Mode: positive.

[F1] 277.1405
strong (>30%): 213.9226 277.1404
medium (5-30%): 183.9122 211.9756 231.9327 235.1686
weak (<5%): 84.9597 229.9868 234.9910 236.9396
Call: No confident match or formula. RT 1.3 min.

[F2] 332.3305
strong (>30%): 91.0542 [C7H7+] 332.3308 [precursor]
medium (5-30%): 149.0597 240.2685 [C16H34N+ (C7H8 lost)] 241.2718
weak (<5%): 92.0575 228.8783 268.8720 286.8852
Call: Ion formula C23H42N+; adduct and structure open. RT 2.4 min.

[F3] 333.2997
strong (>30%): 89.0598 91.0542 [C7H7+] 149.0598 151.0966 [C6H15O4+ (C13H26 lost)] 240.2683
medium (5-30%): 85.1013 [C6H13+] 105.0334 133.0860 150.0634 241.2714
Call: C19H41O4+; most likely C19H40O4 as [M+H]+. No structure assigned. Likely class: Organooxygen compounds. RT 2.6 min.
Chance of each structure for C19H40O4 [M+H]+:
  2-[2-(2-tridecoxyethoxy)ethoxy]ethanol, CCCCCCCCCCCCCOCCOCCOCCO (37%)
  2-[2-[2-(11-methyldodecoxy)ethoxy]ethoxy]ethanol, CC(C)CCCCCCCCCCOCCOCCOCCO (3%)
  other (60%)

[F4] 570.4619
strong (>30%): 89.0597 [C4H9O2+] 133.0859 [C6H13O3+]
medium (5-30%): 85.1013 [C6H13+] 87.0441 [C4H7O2+] 177.1120 [C8H17O4+] 371.2271 [C16H35O9+ (C13H29N lost)] 447.3469 553.4318 [C29H61O9+ (NH3 lost)]
weak (<5%): 90.0630 117.0908 [C6H13O2+]
Call: C29H64NO9+; most likely C29H60O9 as [M+NH4]+. No structure assigned. RT 2.5 min.
Chance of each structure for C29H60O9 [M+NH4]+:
  CCCCCCCCCCCC(C)OCCOCCOCCOCCOCCOCCOCCOCCO (26%)
  CCCCCCCCCCCCCOCCOCCOCCOCCOCCOCCOCCOCCO (14%)
  CCCCCCCCCCC(CC)OCCOCCOCCOCCOCCOCCOCCOCCO (in silico) (4%)
  CCCCCCC(CCCCCC)OCCOCCOCCOCCOCCOCCOCCOCCO (in silico) (3%)
  other (53%)

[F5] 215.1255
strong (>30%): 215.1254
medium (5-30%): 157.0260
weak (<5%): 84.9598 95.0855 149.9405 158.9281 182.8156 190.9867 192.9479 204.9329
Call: Not annotated. RT 1.0 min.

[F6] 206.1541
strong (>30%): 147.0804 [C10H11O+ (C3H9N lost)] 206.1537 [precursor]
medium (5-30%): 84.9597 116.0528 119.0857 [C9H11+ (C4H9NO lost)] 128.9506 141.9781 149.0233 163.9403 181.9504
Call: Ion formula C13H20NO+; adduct and structure open. RT 1.0 min.

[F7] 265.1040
strong (>30%): 265.1041 [precursor]
medium (5-30%): 87.0441 [C4H7O2+ (C8H11NaO3 lost)]
weak (<5%): 84.9596 95.0854 [C7H11+ (C5H7NaO5 lost)] 109.1013 [C8H13+ (C4H5NaO5 lost)] 128.9532 138.1118 203.1304 218.9111
Call: Ion formula C12H18NaO5+; adduct and structure open. This ion alone may not settle the call. RT 1.9 min.

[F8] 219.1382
strong (>30%): 177.0908 [C11H13O2+ (C3H6 lost)] 219.1382 [precursor]
medium (5-30%): 163.0752 [C10H11O2+ (C4H8 lost)] 164.0831 [C10H12O2+•] 172.9522 176.9717 178.0945 191.1064 [C12H15O2+ (C2H4 lost)] 197.0121
weak (<5%): 119.0493 [C8H7O+ (C6H12O lost)]
Call: Ion formula C14H19O2+; adduct and structure open. RT 1.3 min.
Chance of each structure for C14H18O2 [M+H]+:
  2,2,7,7-tetramethyl-3,6-dihydrofuro[3,2-g][1]benzofuran, CC1(C)Cc2ccc3c(c2O1)OC(C)(C)C3 (23%)
  2,2-dimethyl-7-(2-methylprop-2-enoxy)-3H-1-benzofuran, C=C(C)COc1cccc2c1OC(C)(C)C2 (17%)
  other (60%)

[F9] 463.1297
strong (>30%): 223.0637 225.0430 299.0610
medium (5-30%): 91.0573 [C4H11S+] 167.0553 224.0638 227.0213 285.0100 300.0614 355.0689
Call: Ion formula C23H22F3N2O3S+; adduct and structure open. RT 2.6 min.

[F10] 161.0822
strong (>30%): 93.0447 [C5H5N2+ (C3H4N2 lost)] 120.0556 [C6H6N3+ (C2H3N lost)] 161.0825 [precursor]
medium (5-30%): 79.0292 [C4H3N2+ (C4H6N2 lost)] 95.0603 [C5H7N2+ (C3H2N2 lost)] 96.0444 111.0555 119.0603 [C7H7N2+ (CH2N2 lost)] 121.0639 [C6H7N3+•] 134.0712 [C7H8N3+ (HCN lost)]
Call: Ion formula C8H9N4+; adduct and structure open. RT 0.0 min.

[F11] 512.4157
strong (>30%): 89.0598 [C4H9O2+] 133.0859 [C6H13O3+]
medium (5-30%): 85.1013 [C6H13+] 90.9767 117.0910 [C6H13O2+] 177.1119 [C8H17O4+] 327.2010 [C14H31O8+ (C12H27N lost)] 371.1626 495.3844 496.3918
Call: C26H58NO8+; most likely C26H54O8 as [M+NH4]+. No structure assigned. RT 2.5 min.
Chance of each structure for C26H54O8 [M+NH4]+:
  Dodecylheptaglycol, CCCCCCCCCCCCOCCOCCOCCOCCOCCOCCOCCO (30%)
  CCCCCCCCCCC(C)OCCOCCOCCOCCOCCOCCOCCO (in silico) (5%)
  other (65%)

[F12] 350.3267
strong (>30%): 89.0597 151.0965 [C6H15O4+ (C13H29N lost)]
medium (5-30%): 85.1013 [C6H13+] 90.0631 107.0701 [C4H11O3+] 133.0860 152.1000 333.2996 [C19H41O4+ (NH3 lost)]
weak (<5%): 83.0858 179.0919
Call: C19H44NO4+; most likely C19H40O4 as [M+NH4]+. No structure assigned. Likely class: Organooxygen compounds. RT 2.6 min.
Chance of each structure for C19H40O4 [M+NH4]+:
  2-[2-(2-tridecoxyethoxy)ethoxy]ethanol, CCCCCCCCCCCCCOCCOCCOCCO (50%)
  2-[2-(2-tridecan-2-yloxyethoxy)ethoxy]ethanol, CCCCCCCCCCCC(C)OCCOCCOCCO (9%)
  other (41%)

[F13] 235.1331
strong (>30%): 235.1333 [precursor]
medium (5-30%): 161.0599 [C10H9O2+ (C4H10O lost)] 170.9829 177.0546 [C10H9O3+ (C4H10 lost)] 179.0699 [C10H11O3+ (C4H8 lost)] 179.1067 [C11H15O2+ (C3H4O lost)] 195.0866 217.1216 [C14H17O2+ (H2O lost)]
weak (<5%): 88.0216 175.0754 [C11H11O2+ (C3H8O lost)]
Call: Ion formula C14H19O3+; adduct and structure open. RT 2.0 min.
Chance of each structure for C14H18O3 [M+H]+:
  Cc1c(C)c2c(c(C=O)c1O)CCC(C)(C)O2 (13%)
  butyl 3-methyl-3-phenyloxirane-2-carboxylate, CCCCOC(=O)C1OC1(C)c1ccccc1 (4%)
  CCC(=O)c1ccc2c(c1O)CCC(C)(C)O2 (4%)
  other (79%)

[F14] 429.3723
strong (>30%): 95.0855 [C7H11+] 411.3636 [C29H47O+ (H2O lost)] 429.3728 [precursor]
medium (5-30%): 81.0700 [C6H9+] 109.1013 [C8H13+] 121.1013 [C9H13+] 135.1172 [C10H15+] 173.1326 [C13H17+] 175.1117 [C12H15O+] 393.3521 [C29H45+ (2 H2O lost)]
Call: Ion formula C29H49O2+; adduct and structure open. RT 0.0 min.

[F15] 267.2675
strong (>30%): 81.0699 [C6H9+ (C12H26O lost)] 83.0857 [C6H11+ (C12H24O lost)] 85.1011 [C6H13+ (C12H22O lost)] 95.0856 [C7H11+ (C11H24O lost)] 97.1014 [C7H13+ (C11H22O lost)] 109.1011 [C8H13+ (C10H22O lost)]
medium (5-30%): 98.9842 111.1165 [C8H15+ (C10H20O lost)] 123.1171 [C9H15+ (C9H20O lost)] 229.7618
Call: Ion formula C18H35O+; adduct and structure open. RT 0.1 min.
Chance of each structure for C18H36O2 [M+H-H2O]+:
  stearic acid, CCCCCCCCCCCCCCCCCC(=O)O (10%)
  other (90%)

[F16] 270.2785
strong (>30%): 270.2787 [precursor]
medium (5-30%): 158.1540 [C9H20NO+ (C8H16 lost)]
weak (<5%): 95.0854 102.0911 [C5H12NO+ (C12H24 lost)] 116.1069 [C6H14NO+ (C11H22 lost)] 159.1573 184.8887 228.2320
Call: C17H36NO+; most likely C17H35NO as [M+H]+. No structure assigned. RT 2.7 min.
Chance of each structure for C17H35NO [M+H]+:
  N-octylnonanamide, CCCCCCCCNC(=O)CCCCCCCC (14%)
  N-(2-ethylhexyl)-3,5,5-trimethylhexanamide, CCCCC(CC)CNC(=O)CC(C)CC(C)(C)C (9%)
  7-methyl-N-octyloctanamide, CCCCCCCCNC(=O)CCCCCC(C)C (6%)
  other (71%)

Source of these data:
MS platform: Q Exactive
Method: C18 UHPLC, Q Exactive, positive mode
Run type: blank
Project: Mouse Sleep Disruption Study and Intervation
